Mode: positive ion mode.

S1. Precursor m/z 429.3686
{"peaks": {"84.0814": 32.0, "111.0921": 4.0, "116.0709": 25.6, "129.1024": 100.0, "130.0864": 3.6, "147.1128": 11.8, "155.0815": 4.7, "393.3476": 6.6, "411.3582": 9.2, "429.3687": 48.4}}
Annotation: Level 3: related to the [M+H]+ ion of 3-hydroxylauroyl lysine, CCCCCCCCCC(O)CC(=O)NC(CCCCN)C(=O)O, with +C6H12 (+84.0939 Da). Likely C24H48N2O4, observed as [M+H]+. Reads as C6H12 more (longer chain). The scaffold is a hypothesis. Eluted at 10.2 min.
Peak assignments: m/z 84.0814 C5H10N+ | m/z 111.0921 C6H11N2+ | m/z 129.1024 C6H13N2O+ | m/z 130.0864 C6H12NO2+ | m/z 147.1128 C6H15N2O2+ | m/z 155.0815 C7H11N2O2+ | m/z 393.3476 C24H45N2O2+ (2 H2O lost) | m/z 411.3582 C24H47N2O3+ (H2O lost) | m/z 429.3687 precursor

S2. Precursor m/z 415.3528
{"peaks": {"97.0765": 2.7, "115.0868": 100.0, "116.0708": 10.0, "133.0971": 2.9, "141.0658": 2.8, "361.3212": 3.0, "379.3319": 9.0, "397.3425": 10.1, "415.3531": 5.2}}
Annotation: Ion C23H47N2O4+, likely [M+H]+ of C23H46N2O4; structure open. Likely class: Carboxylic acids and derivatives. Estimated probability 1.00. Eluted at 10.3 min.
Peak assignments: m/z 115.0868 C5H11N2O+ | m/z 116.0708 C5H10NO2+ | m/z 379.3319 C23H43N2O2+ (2 H2O lost) | m/z 397.3425 C23H45N2O3+ (H2O lost) | m/z 415.3531 precursor
Chance of each structure for C23H46N2O4 [M+H]+: 3-hydroxyoctadecanoyl ornithine, CCCCCCCCCCCCCCCC(O)CC(=O)NC(CCCN)C(=O)O: 20% | something else: 80%

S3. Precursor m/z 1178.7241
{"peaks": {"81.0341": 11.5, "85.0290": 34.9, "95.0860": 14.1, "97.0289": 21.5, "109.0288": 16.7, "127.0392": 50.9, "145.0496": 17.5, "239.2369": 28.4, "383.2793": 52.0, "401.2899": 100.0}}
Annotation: Ion C56H108NO24+, likely [2M+NH4]+ of C28H52O12; structure open. Another ion of the same compound would help confirm this. Estimated probability 0.93. Eluted at 10.3 min.
Peak assignments: m/z 81.0341 C5H5O+ | m/z 85.0290 C4H5O2+ | m/z 95.0860 C7H11+ | m/z 97.0289 C5H5O2+ | m/z 109.0288 C6H5O2+ | m/z 127.0392 C6H7O3+ | m/z 145.0496 C6H9O4+ | m/z 239.2369 C16H31O+ | m/z 383.2793 C22H39O5+ | m/z 401.2899 C22H41O6+

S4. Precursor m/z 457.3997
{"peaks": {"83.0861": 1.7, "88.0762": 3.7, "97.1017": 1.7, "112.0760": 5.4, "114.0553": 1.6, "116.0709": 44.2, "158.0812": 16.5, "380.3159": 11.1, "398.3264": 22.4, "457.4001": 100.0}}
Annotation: Composition C26H53N2O4+; not identified further. Estimated probability 0.99. Eluted at 10.3 min.
Peak assignments: m/z 88.0762 C4H10NO+ | m/z 112.0760 C6H10NO+ | m/z 116.0709 C5H10NO2+ | m/z 158.0812 C7H12NO3+ | m/z 380.3159 C23H42NO3+ (C3H11NO lost) | m/z 398.3264 C23H44NO4+ (C3H9N lost) | m/z 457.4001 precursor

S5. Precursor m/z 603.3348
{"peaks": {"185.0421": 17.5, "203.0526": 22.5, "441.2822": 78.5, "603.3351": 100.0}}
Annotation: Ion C28H52NaO12+, likely [M+Na]+ of C28H52O12; structure open. Estimated probability 0.97. Eluted at 10.4 min.
Peak assignments: m/z 185.0421 C6H10NaO5+ | m/z 203.0526 C6H12NaO6+ | m/z 441.2822 C22H42NaO7+ | m/z 603.3351 precursor

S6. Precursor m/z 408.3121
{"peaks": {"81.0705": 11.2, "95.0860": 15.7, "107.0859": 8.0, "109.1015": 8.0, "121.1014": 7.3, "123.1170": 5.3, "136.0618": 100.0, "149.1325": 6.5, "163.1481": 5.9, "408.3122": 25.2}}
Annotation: Ion C25H38N5+, likely [M+H]+ of C25H37N5; structure open. Estimated probability 0.87. Eluted at 10.4 min.
Peak assignments: m/z 81.0705 C6H9+ | m/z 95.0860 C7H11+ | m/z 107.0859 C8H11+ | m/z 109.1015 C8H13+ | m/z 121.1014 C9H13+ | m/z 123.1170 C9H15+ | m/z 136.0618 C5H6N5+ | m/z 149.1325 C11H17+ | m/z 163.1481 C12H19+ | m/z 408.3122 precursor
Chance of each structure for C25H37N5 [M+H]+: C=C1CCC2C(C)(C)CCCC2(C)C1CCC(C)=CCn1cnc2ncnc(N)c21 (in silico): 7% | CC(C)=CCCC(C)=CCCC(C)=CCCC(C)=CCn1cnc2ncnc(N)c21: 5% | CC(=CCn1cnc2ncnc(N)c21)CCC1(C)C(C)CCC2(C)C(C)=CCCC21 (in silico): 4% | CC(=CCn1cnc2ncnc(N)c21)CCC1(C)C2=CCCC(C)(C)C2CCC1C (in silico): 3% | something else: 81%

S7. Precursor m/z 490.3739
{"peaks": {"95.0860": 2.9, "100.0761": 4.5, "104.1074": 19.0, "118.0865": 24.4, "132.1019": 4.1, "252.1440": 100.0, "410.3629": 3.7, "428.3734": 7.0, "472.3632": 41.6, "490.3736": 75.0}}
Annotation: Best ion formula, uncertain: C26H52NO7+. Estimated probability 0.90. Eluted at 10.5 min.
Peak assignments: m/z 100.0761 C5H10NO+ | m/z 104.1074 C5H14NO+ | m/z 118.0865 C5H12NO2+ | m/z 132.1019 C6H14NO2+ | m/z 252.1440 C10H22NO6+ | m/z 428.3734 C25H50NO4+ (CH2O3 lost) | m/z 472.3632 C26H50NO6+ (H2O lost) | m/z 490.3736 precursor

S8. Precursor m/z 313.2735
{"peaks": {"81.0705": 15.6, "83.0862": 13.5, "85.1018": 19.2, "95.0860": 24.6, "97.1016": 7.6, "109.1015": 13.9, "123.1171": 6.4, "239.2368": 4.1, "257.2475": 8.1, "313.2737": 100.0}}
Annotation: Composition C19H37O3+; not identified further. Likely class: Glycerolipids. Estimated probability 1.00. Eluted at 10.5 min.
Peak assignments: m/z 81.0705 C6H9+ | m/z 83.0862 C6H11+ | m/z 85.1018 C6H13+ | m/z 95.0860 C7H11+ | m/z 97.1016 C7H13+ | m/z 109.1015 C8H13+ | m/z 123.1171 C9H15+ | m/z 239.2368 C16H31O+ (C3H6O2 lost) | m/z 257.2475 C16H33O2+ (C3H4O lost) | m/z 313.2737 precursor

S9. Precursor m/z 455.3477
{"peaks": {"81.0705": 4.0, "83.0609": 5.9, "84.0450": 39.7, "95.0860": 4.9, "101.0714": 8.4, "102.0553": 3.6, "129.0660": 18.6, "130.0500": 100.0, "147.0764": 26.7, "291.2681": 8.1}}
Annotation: Ion C25H47N2O5+, likely [M+H]+ of C25H46N2O5; structure open. Estimated probability 0.92. Eluted at 10.6 min.
Peak assignments: m/z 81.0705 C6H9+ | m/z 83.0609 C4H7N2+ | m/z 84.0450 C4H6NO+ | m/z 95.0860 C7H11+ | m/z 101.0714 C4H9N2O+ | m/z 129.0660 C5H9N2O2+ | m/z 130.0500 C5H8NO3+ | m/z 147.0764 C5H11N2O3+ | m/z 291.2681 C20H35O+

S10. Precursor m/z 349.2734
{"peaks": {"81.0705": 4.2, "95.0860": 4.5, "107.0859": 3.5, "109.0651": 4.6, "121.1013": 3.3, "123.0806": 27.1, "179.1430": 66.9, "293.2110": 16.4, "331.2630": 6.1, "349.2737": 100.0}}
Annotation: Composition C22H37O3+; not identified further. Estimated probability 1.00. Eluted at 10.6 min.
Peak assignments: m/z 81.0705 C6H9+ | m/z 95.0860 C7H11+ | m/z 107.0859 C8H11+ | m/z 109.0651 C7H9O+ | m/z 121.1013 C9H13+ | m/z 123.0806 C8H11O+ | m/z 179.1430 C12H19O+ | m/z 293.2110 C18H29O3+ (C4H8 lost) | m/z 331.2630 C22H35O2+ (H2O lost) | m/z 349.2737 precursor

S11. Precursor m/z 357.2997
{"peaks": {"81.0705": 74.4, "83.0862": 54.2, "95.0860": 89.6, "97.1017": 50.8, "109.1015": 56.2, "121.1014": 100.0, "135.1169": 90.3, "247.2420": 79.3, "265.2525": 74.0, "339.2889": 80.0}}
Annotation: MG 18:1, C21H40O4, [M+H]+ (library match). Double-bond position and branching are not determined. Compound class: monoacylglycerol. Eluted at 10.6 min.
Peak assignments: m/z 81.0705 C6H9+ | m/z 83.0862 C6H11+ | m/z 95.0860 C7H11+ | m/z 97.1017 C7H13+ | m/z 109.1015 C8H13+ | m/z 121.1014 C9H13+ | m/z 135.1169 C10H15+ | m/z 247.2420 C18H31+ | m/z 265.2525 C18H33O+ (C3H8O3 lost) | m/z 339.2889 C21H39O3+ (H2O lost)

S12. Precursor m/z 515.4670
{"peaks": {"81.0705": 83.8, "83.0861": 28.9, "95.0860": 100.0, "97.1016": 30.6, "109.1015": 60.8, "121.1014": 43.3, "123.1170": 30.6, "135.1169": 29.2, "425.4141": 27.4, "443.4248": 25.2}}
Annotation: Ion C31H63O5+, likely [M+H]+ of C31H62O5; structure open. Estimated probability 0.98. Eluted at 10.6 min.
Peak assignments: m/z 81.0705 C6H9+ | m/z 83.0861 C6H11+ | m/z 95.0860 C7H11+ | m/z 97.1016 C7H13+ | m/z 109.1015 C8H13+ | m/z 121.1014 C9H13+ | m/z 123.1170 C9H15+ | m/z 135.1169 C10H15+ | m/z 425.4141 C31H53+ (H10O5 lost) | m/z 443.4248 C31H55O+ (H8O4 lost)
Chance of each structure for C31H62O5 [M+H]+: 2-[2,2,3,3-tetrakis(2-hydroxyethyl)cyclohenicosyl]ethanol, OCCC1CCCCCCCCCCCCCCCCCCC(CCO)(CCO)C1(CCO)CCO: 15% | [2,2,3,3-tetrakis(hydroxymethyl)cyclohexacosyl]methanol, OCC1CCCCCCCCCCCCCCCCCCCCCCCC(CO)(CO)C1(CO)CO: 6% | something else: 79%

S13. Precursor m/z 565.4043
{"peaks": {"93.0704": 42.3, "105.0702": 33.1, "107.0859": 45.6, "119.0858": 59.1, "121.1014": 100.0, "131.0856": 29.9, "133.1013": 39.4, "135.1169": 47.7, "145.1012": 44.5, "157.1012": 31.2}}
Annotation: Composition C40H53O2+; not identified further. Estimated probability 1.00. Eluted at 10.7 min.
Peak assignments: m/z 93.0704 C7H9+ | m/z 105.0702 C8H9+ | m/z 107.0859 C8H11+ | m/z 119.0858 C9H11+ | m/z 121.1014 C9H13+ | m/z 131.0856 C10H11+ | m/z 133.1013 C10H13+ | m/z 135.1169 C10H15+ | m/z 145.1012 C11H13+ | m/z 157.1012 C12H13+
Chance of each structure for C40H52O2 [M+H]+: CC(C#CC1=C(C)CC(O)CC1(C)C)=CC=CC(C)=CC=CC=C(C)C=CC=C(C)C#CC1C(C)=CC(O)CC1(C)C: 12% | something else: 88%

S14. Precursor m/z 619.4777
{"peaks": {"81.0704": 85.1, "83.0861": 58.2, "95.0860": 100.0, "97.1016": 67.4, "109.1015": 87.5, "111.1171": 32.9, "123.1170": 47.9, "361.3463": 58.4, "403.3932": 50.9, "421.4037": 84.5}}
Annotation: Ion C34H67O9+, likely [M+H]+ of C34H66O9; structure open. Estimated probability 0.94. Eluted at 10.7 min.
Peak assignments: m/z 81.0704 C6H9+ | m/z 83.0861 C6H11+ | m/z 95.0860 C7H11+ | m/z 97.1016 C7H13+ | m/z 109.1015 C8H13+ | m/z 111.1171 C8H15+ | m/z 123.1170 C9H15+ | m/z 421.4037 C28H53O2+

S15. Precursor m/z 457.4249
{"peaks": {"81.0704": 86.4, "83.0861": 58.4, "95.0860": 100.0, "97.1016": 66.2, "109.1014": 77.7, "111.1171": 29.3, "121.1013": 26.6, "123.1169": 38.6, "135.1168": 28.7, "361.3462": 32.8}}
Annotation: Ion C28H57O4+, likely [M+H]+ of C28H56O4; structure open. Estimated probability 0.91. Eluted at 10.8 min.
Peak assignments: m/z 81.0704 C6H9+ | m/z 83.0861 C6H11+ | m/z 95.0860 C7H11+ | m/z 97.1016 C7H13+ | m/z 109.1014 C8H13+ | m/z 111.1171 C8H15+ | m/z 121.1013 C9H13+ | m/z 123.1169 C9H15+ | m/z 135.1168 C10H15+ | m/z 361.3462 C25H45O+ (C3H12O3 lost)
Chance of each structure for C28H56O4 [M+H]+: 2-[1,2,2-tris(2-hydroxyethyl)cycloicosyl]ethanol, OCCC1(CCO)CCCCCCCCCCCCCCCCCCC1(CCO)CCO: 10% | [1,2,2-tris(hydroxymethyl)cyclotetracosyl]methanol, OCC1(CO)CCCCCCCCCCCCCCCCCCCCCCC1(CO)CO: 4% | something else: 86%

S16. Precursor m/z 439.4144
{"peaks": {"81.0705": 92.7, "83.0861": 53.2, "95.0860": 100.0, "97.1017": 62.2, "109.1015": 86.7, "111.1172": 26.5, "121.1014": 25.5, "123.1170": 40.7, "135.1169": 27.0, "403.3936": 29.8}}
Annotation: Composition C28H55O3+; not identified further. Estimated probability 1.00. Eluted at 10.8 min.
Peak assignments: m/z 81.0705 C6H9+ | m/z 83.0861 C6H11+ | m/z 95.0860 C7H11+ | m/z 97.1017 C7H13+ | m/z 109.1015 C8H13+ | m/z 111.1172 C8H15+ | m/z 121.1014 C9H13+ | m/z 123.1170 C9H15+ | m/z 135.1169 C10H15+ | m/z 403.3936 C28H51O+ (2 H2O lost)

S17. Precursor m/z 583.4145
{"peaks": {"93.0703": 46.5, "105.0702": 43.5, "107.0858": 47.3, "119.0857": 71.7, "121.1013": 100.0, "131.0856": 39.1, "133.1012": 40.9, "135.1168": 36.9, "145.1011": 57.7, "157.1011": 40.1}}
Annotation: Composition C40H55O3+; not identified further. Estimated probability 0.95. Eluted at 10.8 min.
Peak assignments: m/z 93.0703 C7H9+ | m/z 105.0702 C8H9+ | m/z 107.0858 C8H11+ | m/z 119.0857 C9H11+ | m/z 121.1013 C9H13+ | m/z 131.0856 C10H11+ | m/z 133.1012 C10H13+ | m/z 135.1168 C10H15+ | m/z 145.1011 C11H13+ | m/z 157.1011 C12H13+

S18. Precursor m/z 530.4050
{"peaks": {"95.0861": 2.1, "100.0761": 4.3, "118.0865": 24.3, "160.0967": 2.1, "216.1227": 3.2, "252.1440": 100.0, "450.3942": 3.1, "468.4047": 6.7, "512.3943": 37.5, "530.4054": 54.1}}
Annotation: Composition C29H56NO7+; not identified further. Estimated probability 1.00. Eluted at 10.8 min.
Peak assignments: m/z 100.0761 C5H10NO+ | m/z 118.0865 C5H12NO2+ | m/z 252.1440 C10H22NO6+ | m/z 468.4047 C28H54NO4+ (CH2O3 lost) | m/z 512.3943 C29H54NO6+ (H2O lost) | m/z 530.4054 precursor
Chance of each structure for C29H55NO7 [M+H]+: CCCCCCCCCC=CCCCCCCCC(=O)OCC(O)COC(OCC[N+](C)(C)C)C(=O)[O-]: 37% | something else: 63%

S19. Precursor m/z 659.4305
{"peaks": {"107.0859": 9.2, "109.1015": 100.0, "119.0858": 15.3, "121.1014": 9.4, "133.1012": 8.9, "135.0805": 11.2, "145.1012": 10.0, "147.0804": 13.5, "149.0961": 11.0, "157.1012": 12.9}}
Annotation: [M+H]+, C42H58O6, CC12CC(O)CC(C)(C)C1(CC(=O)C(C)=CC=CC(C)=CC=CC=C(C)C=CC=C(C)C=C=C1C(C)(C)CC(OC(C)=O)CC1(C)O)O2, Fucoxanthin [level 2]. Eluted at 10.9 min.
Peak assignments: m/z 107.0859 C8H11+ | m/z 109.1015 C8H13+ | m/z 119.0858 C9H11+ | m/z 121.1014 C9H13+ | m/z 133.1012 C10H13+ | m/z 135.0805 C9H11O+ | m/z 145.1012 C11H13+ | m/z 147.0804 C10H11O+ | m/z 149.0961 C10H13O+ | m/z 157.1012 C12H13+

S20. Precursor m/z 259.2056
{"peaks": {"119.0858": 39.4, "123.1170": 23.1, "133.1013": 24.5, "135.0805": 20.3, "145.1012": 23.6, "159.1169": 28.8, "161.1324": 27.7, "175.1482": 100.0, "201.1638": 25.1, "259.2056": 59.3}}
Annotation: Composition C18H27O+; not identified further. Likely class: Prenol lipids. Estimated probability 1.00. Eluted at 11.0 min.
Peak assignments: m/z 119.0858 C9H11+ | m/z 123.1170 C9H15+ | m/z 133.1013 C10H13+ | m/z 135.0805 C9H11O+ | m/z 145.1012 C11H13+ | m/z 159.1169 C12H15+ | m/z 161.1324 C12H17+ (C6H10O lost) | m/z 175.1482 C13H19+ (C5H8O lost) | m/z 201.1638 C15H21+ (C3H6O lost) | m/z 259.2056 precursor

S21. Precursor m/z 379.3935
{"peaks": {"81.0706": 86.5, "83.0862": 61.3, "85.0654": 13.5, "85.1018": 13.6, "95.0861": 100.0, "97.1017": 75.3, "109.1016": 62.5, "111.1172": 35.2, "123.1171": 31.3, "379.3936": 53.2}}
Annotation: Composition C26H51O+; not identified further. Estimated probability 0.98. Eluted at 11.0 min.
Peak assignments: m/z 81.0706 C6H9+ | m/z 83.0862 C6H11+ | m/z 85.0654 C5H9O+ | m/z 85.1018 C6H13+ | m/z 95.0861 C7H11+ | m/z 97.1017 C7H13+ | m/z 109.1016 C8H13+ | m/z 111.1172 C8H15+ | m/z 123.1171 C9H15+ | m/z 379.3936 precursor

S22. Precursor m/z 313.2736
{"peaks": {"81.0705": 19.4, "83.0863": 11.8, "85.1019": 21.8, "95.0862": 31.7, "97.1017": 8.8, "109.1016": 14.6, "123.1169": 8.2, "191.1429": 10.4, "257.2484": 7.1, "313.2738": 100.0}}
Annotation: Composition C19H37O3+; not identified further. Estimated probability 1.00. Eluted at 11.1 min.
Peak assignments: m/z 81.0705 C6H9+ | m/z 83.0863 C6H11+ | m/z 85.1019 C6H13+ | m/z 95.0862 C7H11+ | m/z 97.1017 C7H13+ | m/z 109.1016 C8H13+ | m/z 123.1169 C9H15+ | m/z 257.2484 C16H33O2+ (C3H4O lost) | m/z 313.2738 precursor

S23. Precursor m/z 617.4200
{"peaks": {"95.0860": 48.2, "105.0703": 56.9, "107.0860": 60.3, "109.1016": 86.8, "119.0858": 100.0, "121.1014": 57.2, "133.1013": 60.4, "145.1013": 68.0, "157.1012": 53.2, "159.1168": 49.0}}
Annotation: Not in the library, but it fragments like Nostoxanthin (CC(C=CC=C(C)C=CC1=C(C)CC(O)C(O)C1(C)C)=CC=CC=C(C)C=CC=C(C)C=CC1=C(C)CC(O)C(O)C1(C)C) offset by +15.9949 = +O. Likely C40H56O5, observed as [M+H]+. Treat the relationship as a lead only. Eluted at 11.1 min.
Peak assignments: m/z 95.0860 C7H11+ | m/z 105.0703 C8H9+ | m/z 107.0860 C8H11+ | m/z 109.1016 C8H13+ | m/z 119.0858 C9H11+ | m/z 121.1014 C9H13+ | m/z 133.1013 C10H13+ | m/z 145.1013 C11H13+ | m/z 157.1012 C12H13+ | m/z 159.1168 C12H15+

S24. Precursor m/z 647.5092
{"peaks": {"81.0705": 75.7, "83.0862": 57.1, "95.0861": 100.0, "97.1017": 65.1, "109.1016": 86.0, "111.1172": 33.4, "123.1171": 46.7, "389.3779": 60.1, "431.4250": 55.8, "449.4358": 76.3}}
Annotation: Ion C36H71O9+, likely [M+H]+ of C36H70O9; structure open. Estimated probability 0.94. Eluted at 11.2 min.
Peak assignments: m/z 81.0705 C6H9+ | m/z 83.0862 C6H11+ | m/z 95.0861 C7H11+ | m/z 97.1017 C7H13+ | m/z 109.1016 C8H13+ | m/z 111.1172 C8H15+ | m/z 123.1171 C9H15+ | m/z 449.4358 C30H57O2+
Chance of each structure for C36H70O9 [M+H]+: CC(O)CC(O)CCCCCCCCCCCCCCCCCCCCCCCC(=O)CCOC1OC(CO)C(O)C(O)C1O: 11% | something else: 89%

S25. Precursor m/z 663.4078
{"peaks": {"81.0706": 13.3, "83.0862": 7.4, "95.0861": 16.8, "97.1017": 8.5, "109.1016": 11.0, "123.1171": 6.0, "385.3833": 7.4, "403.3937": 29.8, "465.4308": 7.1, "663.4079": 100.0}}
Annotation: Ion C35H60NaO10+, likely [M+Na]+ of C35H60O10; structure open. Another ion of the same compound would help confirm this. Estimated probability 0.92. Eluted at 11.6 min.
Peak assignments: m/z 81.0706 C6H9+ | m/z 83.0862 C6H11+ | m/z 95.0861 C7H11+ | m/z 97.1017 C7H13+ | m/z 109.1016 C8H13+ | m/z 123.1171 C9H15+ | m/z 385.3833 C28H49+ | m/z 403.3937 C28H51O+ | m/z 465.4308 C30H57O3+ | m/z 663.4079 precursor

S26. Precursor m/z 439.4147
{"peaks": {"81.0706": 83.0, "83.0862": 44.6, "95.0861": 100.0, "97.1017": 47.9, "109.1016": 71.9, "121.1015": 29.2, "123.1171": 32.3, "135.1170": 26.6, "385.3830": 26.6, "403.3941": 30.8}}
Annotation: Composition C28H55O3+; not identified further. Estimated probability 1.00. Eluted at 11.6 min.
Peak assignments: m/z 81.0706 C6H9+ | m/z 83.0862 C6H11+ | m/z 95.0861 C7H11+ | m/z 97.1017 C7H13+ | m/z 109.1016 C8H13+ | m/z 121.1015 C9H13+ | m/z 123.1171 C9H15+ | m/z 135.1170 C10H15+ | m/z 385.3830 C28H49+ (3 H2O lost) | m/z 403.3941 C28H51O+ (2 H2O lost)

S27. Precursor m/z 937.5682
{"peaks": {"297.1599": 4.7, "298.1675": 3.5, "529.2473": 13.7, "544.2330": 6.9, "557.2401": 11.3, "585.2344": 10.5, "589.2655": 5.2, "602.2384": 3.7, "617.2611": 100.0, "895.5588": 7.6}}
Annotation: No confident match or formula. Eluted at 11.6 min.

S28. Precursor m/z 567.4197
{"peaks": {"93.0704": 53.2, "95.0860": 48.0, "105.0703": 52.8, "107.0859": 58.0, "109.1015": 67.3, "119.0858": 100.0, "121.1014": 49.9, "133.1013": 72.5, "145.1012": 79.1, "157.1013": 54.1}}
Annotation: Composition C40H55O2+; not identified further. Likely class: Prenol lipids. Estimated probability 1.00. Eluted at 11.7 min.
Peak assignments: m/z 93.0704 C7H9+ | m/z 95.0860 C7H11+ | m/z 105.0703 C8H9+ | m/z 107.0859 C8H11+ | m/z 109.1015 C8H13+ | m/z 119.0858 C9H11+ | m/z 121.1014 C9H13+ | m/z 133.1013 C10H13+ | m/z 145.1012 C11H13+ | m/z 157.1013 C12H13+

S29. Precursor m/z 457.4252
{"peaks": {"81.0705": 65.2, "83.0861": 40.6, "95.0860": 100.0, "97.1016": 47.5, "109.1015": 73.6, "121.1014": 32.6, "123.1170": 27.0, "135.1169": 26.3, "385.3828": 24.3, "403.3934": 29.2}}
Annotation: Ion C28H57O4+, likely [M+H]+ of C28H56O4; structure open. Estimated probability 0.91. Eluted at 11.7 min.
Peak assignments: m/z 81.0705 C6H9+ | m/z 83.0861 C6H11+ | m/z 95.0860 C7H11+ | m/z 97.1016 C7H13+ | m/z 109.1015 C8H13+ | m/z 121.1014 C9H13+ | m/z 123.1170 C9H15+ | m/z 135.1169 C10H15+ | m/z 385.3828 C28H49+ (H8O4 lost) | m/z 403.3934 C28H51O+ (3 H2O lost)
Chance of each structure for C28H56O4 [M+H]+: 2-[1,2,2-tris(2-hydroxyethyl)cycloicosyl]ethanol, OCCC1(CCO)CCCCCCCCCCCCCCCCCCC1(CCO)CCO: 12% | [1,2,2-tris(hydroxymethyl)cyclotetracosyl]methanol, OCC1(CO)CCCCCCCCCCCCCCCCCCCCCCC1(CO)CO: 4% | something else: 84%

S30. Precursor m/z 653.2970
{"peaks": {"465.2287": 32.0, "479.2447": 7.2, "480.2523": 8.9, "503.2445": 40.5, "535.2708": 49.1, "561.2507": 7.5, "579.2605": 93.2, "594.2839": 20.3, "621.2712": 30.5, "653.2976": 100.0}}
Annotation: Ion C37H41N4O7+, likely [M+H]+ of C37H40N4O7; structure open. Likely class: Tetrapyrroles and derivatives. Estimated probability 0.96. Eluted at 11.7 min.
Peak assignments: m/z 561.2507 C34H33N4O4+ (C3H8O3 lost) | m/z 579.2605 C34H35N4O5+ (C3H6O2 lost) | m/z 621.2712 C36H37N4O6+ (CH4O lost) | m/z 653.2976 precursor
Chance of each structure for C37H40N4O7 [M+H]+: C=Cc1c(C)c2cc3nc(c4c5nc(cc6[nH]c(cc1[nH]2)c(C)c6CC)C(C)=C5C(=O)OC4(OC)C(=O)OC)C(CCC(=O)OC)C3C: 30% | C=Cc1c2[nH]c(c1C)C=C1N=C(C(=C(O)C(=O)OC)C3=NC(=CC4=NC(=C2)C(C)=C4CC)C(C)=C3C(=O)OC)C(CCC(=O)OC)C1C: 24% | CCC1=C(C=O)c2cc3[nH]c(cc4nc(c5c6[nH]c(cc1n2)c(C)c6C(=O)C5(OC)C(=O)OC)C(CCC(=O)OC)C4C)c(C)c3CC (in silico): 3% | something else: 43%

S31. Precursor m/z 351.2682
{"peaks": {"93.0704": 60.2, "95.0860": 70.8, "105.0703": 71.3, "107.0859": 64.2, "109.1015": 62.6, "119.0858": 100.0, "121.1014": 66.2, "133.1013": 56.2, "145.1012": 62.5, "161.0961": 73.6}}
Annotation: Composition C25H35O+; not identified further. Likely class: Prenol lipids. Estimated probability 1.00. Eluted at 11.8 min.
Peak assignments: m/z 93.0704 C7H9+ | m/z 95.0860 C7H11+ | m/z 105.0703 C8H9+ | m/z 107.0859 C8H11+ | m/z 109.1015 C8H13+ | m/z 119.0858 C9H11+ | m/z 121.1014 C9H13+ | m/z 133.1013 C10H13+ | m/z 145.1012 C11H13+ | m/z 161.0961 C11H13O+

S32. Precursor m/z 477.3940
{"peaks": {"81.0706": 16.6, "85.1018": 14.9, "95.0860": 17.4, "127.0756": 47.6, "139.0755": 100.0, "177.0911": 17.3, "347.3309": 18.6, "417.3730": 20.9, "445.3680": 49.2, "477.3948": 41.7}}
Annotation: Composition C30H53O4+; not identified further. Estimated probability 0.99. Eluted at 11.8 min.
Peak assignments: m/z 81.0706 C6H9+ | m/z 85.1018 C6H13+ | m/z 95.0860 C7H11+ | m/z 127.0756 C7H11O2+ | m/z 139.0755 C8H11O2+ | m/z 177.0911 C11H13O2+ | m/z 347.3309 C24H43O+ | m/z 417.3730 C28H49O2+ (C2H4O2 lost) | m/z 445.3680 C29H49O3+ (CH4O lost) | m/z 477.3948 precursor

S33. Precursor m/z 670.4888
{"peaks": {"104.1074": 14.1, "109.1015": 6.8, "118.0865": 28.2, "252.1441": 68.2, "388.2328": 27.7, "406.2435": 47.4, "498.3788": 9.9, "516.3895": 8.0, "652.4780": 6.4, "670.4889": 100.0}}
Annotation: Best formula C37H67NO9 as [M+H]+; not identified further. Eluted at 12.1 min.
Peak assignments: m/z 104.1074 C5H14NO+ | m/z 109.1015 C8H13+ | m/z 118.0865 C5H12NO2+ | m/z 252.1441 C10H22NO6+ | m/z 388.2328 C19H34NO7+ | m/z 406.2435 C19H36NO8+ | m/z 498.3788 C28H52NO6+ | m/z 516.3895 C28H54NO7+ | m/z 652.4780 C37H66NO8+ (H2O lost) | m/z 670.4889 precursor

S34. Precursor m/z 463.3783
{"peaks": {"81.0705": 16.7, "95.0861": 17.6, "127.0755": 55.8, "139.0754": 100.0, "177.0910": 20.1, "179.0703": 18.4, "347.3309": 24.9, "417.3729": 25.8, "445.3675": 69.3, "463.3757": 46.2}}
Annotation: Composition C29H51O4+; not identified further. Estimated probability 0.99. Eluted at 12.1 min.
Peak assignments: m/z 81.0705 C6H9+ | m/z 95.0861 C7H11+ | m/z 127.0755 C7H11O2+ | m/z 139.0754 C8H11O2+ | m/z 177.0910 C11H13O2+ | m/z 179.0703 C10H11O3+ | m/z 347.3309 C24H43O+ | m/z 417.3729 C28H49O2+ (CH2O2 lost) | m/z 445.3675 C29H49O3+ (H2O lost) | m/z 463.3757 precursor

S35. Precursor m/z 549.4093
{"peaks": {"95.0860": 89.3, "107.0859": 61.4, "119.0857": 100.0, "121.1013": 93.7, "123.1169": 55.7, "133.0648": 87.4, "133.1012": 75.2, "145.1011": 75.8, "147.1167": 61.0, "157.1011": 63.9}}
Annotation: Best ion formula, uncertain: C40H53O+. Likely class: Prenol lipids. Estimated probability 0.76. Eluted at 12.2 min.
Peak assignments: m/z 95.0860 C7H11+ | m/z 107.0859 C8H11+ | m/z 119.0857 C9H11+ | m/z 121.1013 C9H13+ | m/z 123.1169 C9H15+ | m/z 133.0648 C9H9O+ | m/z 133.1012 C10H13+ | m/z 145.1011 C11H13+ | m/z 147.1167 C11H15+ | m/z 157.1011 C12H13+

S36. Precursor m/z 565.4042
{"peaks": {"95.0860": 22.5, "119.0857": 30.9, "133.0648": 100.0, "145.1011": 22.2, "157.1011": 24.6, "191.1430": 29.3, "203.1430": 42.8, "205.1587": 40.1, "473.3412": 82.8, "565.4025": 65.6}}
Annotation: Formula C40H52O2, ion [M+H]+. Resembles Canthaxanthin (Euglenanone) (CC(C=CC=C(C)C=CC1=C(C)C(=O)CCC1(C)C)=CC=CC=C(C)C=CC=C(C)C=CC1=C(C)C(=O)CCC1(C)C) but not peak for peak; possibly an isomer. Class: Lipids and lipid-like molecules > Prenol lipids. Eluted at 12.2 min.
Peak assignments: m/z 95.0860 C7H11+ | m/z 119.0857 C9H11+ | m/z 133.0648 C9H9O+ | m/z 145.1011 C11H13+ | m/z 157.1011 C12H13+ | m/z 191.1430 C13H19O+ | m/z 203.1430 C14H19O+ | m/z 565.4025 precursor

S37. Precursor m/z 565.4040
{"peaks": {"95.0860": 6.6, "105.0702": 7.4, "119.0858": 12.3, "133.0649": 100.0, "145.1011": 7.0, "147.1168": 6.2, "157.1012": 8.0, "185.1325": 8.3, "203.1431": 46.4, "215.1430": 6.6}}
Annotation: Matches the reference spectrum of Canthaxanthin (Euglenanone). Formula C40H52O2, ion [M+H]+, structure CC1=C(C=CC(C)=CC=CC(C)=CC=CC=C(C)C=CC=C(C)C=CC2=C(C)C(=O)CCC2(C)C)C(C)(C)CCC1=O. A positional isomer or stereoisomer could give the same spectrum. Belongs to Lipids and lipid-like molecules / Prenol lipids. Eluted at 12.6 min.
Peak assignments: m/z 95.0860 C7H11+ | m/z 105.0702 C8H9+ | m/z 119.0858 C9H11+ | m/z 133.0649 C9H9O+ | m/z 145.1011 C11H13+ | m/z 147.1168 C11H15+ | m/z 157.1012 C12H13+ | m/z 185.1325 C14H17+ | m/z 203.1431 C14H19O+ (*C=C(C)C=CC1=C(C)C(=O)CCC1(C)C) | m/z 215.1430 C15H19O+

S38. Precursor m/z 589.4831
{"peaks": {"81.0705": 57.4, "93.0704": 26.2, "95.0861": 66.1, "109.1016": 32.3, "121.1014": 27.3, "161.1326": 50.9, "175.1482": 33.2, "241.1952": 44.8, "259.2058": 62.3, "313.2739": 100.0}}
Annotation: Ion C37H65O5+, likely [M+H]+ of C37H64O5; structure open. Likely class: Glycerolipids. Estimated probability 0.90. Eluted at 12.8 min.
Peak assignments: m/z 81.0705 C6H9+ | m/z 93.0704 C7H9+ | m/z 95.0861 C7H11+ | m/z 109.1016 C8H13+ | m/z 121.1014 C9H13+ | m/z 161.1326 C12H17+ | m/z 175.1482 C13H19+ | m/z 241.1952 C18H25+ | m/z 259.2058 C18H27O+ | m/z 313.2739 C19H37O3+

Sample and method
Source given for the study: environmental samples
Acquired on: Q Exactive
Preparation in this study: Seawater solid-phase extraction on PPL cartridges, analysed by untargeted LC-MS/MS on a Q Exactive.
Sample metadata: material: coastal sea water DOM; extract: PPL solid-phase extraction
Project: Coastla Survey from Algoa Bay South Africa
